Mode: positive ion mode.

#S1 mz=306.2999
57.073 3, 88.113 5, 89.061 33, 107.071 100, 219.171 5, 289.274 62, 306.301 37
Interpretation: Ion C17H40NO3+, likely [M+NH4]+ of C17H36O3; structure open. Class: Organooxygen compounds. (p = 0.95). It comes off at 139 s.
Ranked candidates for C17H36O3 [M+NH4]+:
- 2-(2-tridecoxyethoxy)ethanol, CCCCCCCCCCCCCOCCOCCO: 0.44
- 2-[2-(11-methyldodecoxy)ethoxy]ethanol, CC(C)CCCCCCCCCCOCCOCCO: 0.03
- something else: 0.53
Peak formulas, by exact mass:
- 306.301 = C17H40NO3+ precursor
- 289.274 = C17H37O3+ (loss of NH3)
- 107.071 = C4H11O3+ (loss of C13H29N)

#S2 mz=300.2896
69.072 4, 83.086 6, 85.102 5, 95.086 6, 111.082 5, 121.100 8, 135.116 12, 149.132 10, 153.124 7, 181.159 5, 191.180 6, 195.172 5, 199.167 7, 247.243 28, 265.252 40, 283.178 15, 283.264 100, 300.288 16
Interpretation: Composition C18H38NO2+; not identified further. (p = 1.00). It comes off at 180 s.
Peak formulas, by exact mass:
- 300.288 = C18H38NO2+ precursor
- 283.264 = C18H35O2+ (loss of NH3)
- 265.252 = C18H33O+ (loss of H2O + NH3)
- 247.243 = C18H31+ (loss of 2 H2O + NH3)
- 135.116 = C10H15+ (loss of C8H23NO2)
- 95.086 = C7H11+
- 85.102 = C6H13+
- 83.086 = C6H11+

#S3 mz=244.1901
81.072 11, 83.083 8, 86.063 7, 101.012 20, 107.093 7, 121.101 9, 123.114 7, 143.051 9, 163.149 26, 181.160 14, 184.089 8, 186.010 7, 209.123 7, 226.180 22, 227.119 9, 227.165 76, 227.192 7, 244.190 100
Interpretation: Composition C13H26NO3+; not identified further. (p = 0.99). It comes off at 195 s.
Peak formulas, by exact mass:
- 244.190 = C13H26NO3+ precursor
- 227.165 = C13H23O3+ (loss of NH3)
- 226.180 = C13H24NO2+ (loss of H2O)
- 163.149 = C12H19+ (loss of CH7NO3)
- 121.101 = C9H13+ (loss of C4H13NO3)

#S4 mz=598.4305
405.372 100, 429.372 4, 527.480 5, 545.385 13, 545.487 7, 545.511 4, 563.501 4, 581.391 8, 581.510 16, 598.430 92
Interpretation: Ion C33H60NO8+, likely [M+NH4]+ of C33H56O8; structure open. (p = 0.93). It comes off at 237 s.
Ranked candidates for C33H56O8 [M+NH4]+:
- CCCCCCCCCCCCCCCCCCCCCc1cc(O)cc(OC2OC(C(=O)O)C(O)C(O)C2O)c1 (in silico): 0.21
- something else: 0.79
Peak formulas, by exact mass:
- 598.430 = C33H60NO8+ precursor
- 545.385 = C33H53O6+ (loss of 2 H2O + NH3)
- 429.372 = C29H49O2+ (loss of C4H11NO6)
- 405.372 = C27H49O2+ (loss of C6H11NO6)

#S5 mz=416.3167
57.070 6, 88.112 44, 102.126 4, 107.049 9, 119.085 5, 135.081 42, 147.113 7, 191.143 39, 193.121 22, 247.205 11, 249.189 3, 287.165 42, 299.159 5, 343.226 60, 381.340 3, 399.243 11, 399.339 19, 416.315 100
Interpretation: Composition C26H42NO3+; not identified further. (p = 0.95). It comes off at 259 s.
Peak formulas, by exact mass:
- 416.315 = C26H42NO3+ precursor
- 343.226 = C22H31O3+ (loss of C4H11N)
- 287.165 = C18H23O3+ (loss of C8H19N)
- 247.205 = C17H27O+ (loss of C9H15NO2)
- 191.143 = C13H19O+
- 135.081 = C9H11O+
- 119.085 = C9H11+
- 107.049 = C7H7O+
- 88.112 = C5H14N+
- 57.070 = C4H9+

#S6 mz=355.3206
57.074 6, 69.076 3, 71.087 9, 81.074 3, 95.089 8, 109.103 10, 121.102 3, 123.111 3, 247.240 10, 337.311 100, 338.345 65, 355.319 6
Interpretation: Composition C22H43O3+; not identified further. Another ion of the same compound would help confirm this. (p = 0.95). It comes off at 279 s.
Peak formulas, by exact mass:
- 355.319 = C22H43O3+ precursor
- 337.311 = C22H41O2+ (loss of H2O)

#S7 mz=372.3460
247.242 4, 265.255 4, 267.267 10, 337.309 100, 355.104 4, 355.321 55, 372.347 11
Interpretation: Composition C22H46NO3+; not identified further. (p = 0.97). It comes off at 279 s.
Peak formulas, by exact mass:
- 372.347 = C22H46NO3+ precursor
- 355.321 = C22H43O3+ (loss of NH3)
- 337.309 = C22H41O2+ (loss of H2O + NH3)
- 267.267 = C18H35O+ (loss of C4H11NO2)

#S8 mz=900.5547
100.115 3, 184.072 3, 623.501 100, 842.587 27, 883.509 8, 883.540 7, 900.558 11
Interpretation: Fragments are those of a phosphatidylinositol. Mass fits PI 38:6, C47H79O13P, as [M+NH4]+. Sum composition; the individual chains are not resolved. It comes off at 314 s.
Peak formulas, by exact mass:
- 900.558 = C47H83NO13P+ precursor
- 883.540 = C47H80O13P+ (loss of NH3)

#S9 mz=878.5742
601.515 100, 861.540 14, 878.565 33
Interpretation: Ion C45H85NO13P+, likely [M+NH4]+ of C45H81O13P; structure open. Class: Glycerophospholipids. (p = 0.95). It comes off at 329 s.

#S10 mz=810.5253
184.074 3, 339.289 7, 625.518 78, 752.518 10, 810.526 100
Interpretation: Level 3: PS 38:5 | C44H76NO10P | [M+H]+. Sum composition; the individual chains are not resolved. It comes off at 330 s.
Peak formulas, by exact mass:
- 810.526 = C44H77NO10P+ precursor
- 339.289 = C21H39O3+

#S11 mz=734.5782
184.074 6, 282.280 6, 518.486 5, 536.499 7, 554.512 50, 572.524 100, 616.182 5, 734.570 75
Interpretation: Tentative: HexCer 34:0;O4 (C40H79NO10, [M+H]+). Compound class: hexosylceramide. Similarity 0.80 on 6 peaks. It comes off at 338 s.
Peak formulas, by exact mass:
- 572.524 = C34H70NO5+ (loss of C6H10O5)
- 554.512 = C34H68NO4+ (loss of C6H12O6)
- 282.280 = C18H36NO+

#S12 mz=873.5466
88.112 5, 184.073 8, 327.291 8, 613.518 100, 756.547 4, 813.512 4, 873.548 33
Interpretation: [M+H]+ of PI 37:4, C46H81O13P. (p = 0.97). It comes off at 339 s.
Peak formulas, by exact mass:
- 873.548 = C46H82O13P+ precursor
- 613.518 = C40H69O4+
- 327.291 = C20H39O3+

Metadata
Run type: pooled QC
Method: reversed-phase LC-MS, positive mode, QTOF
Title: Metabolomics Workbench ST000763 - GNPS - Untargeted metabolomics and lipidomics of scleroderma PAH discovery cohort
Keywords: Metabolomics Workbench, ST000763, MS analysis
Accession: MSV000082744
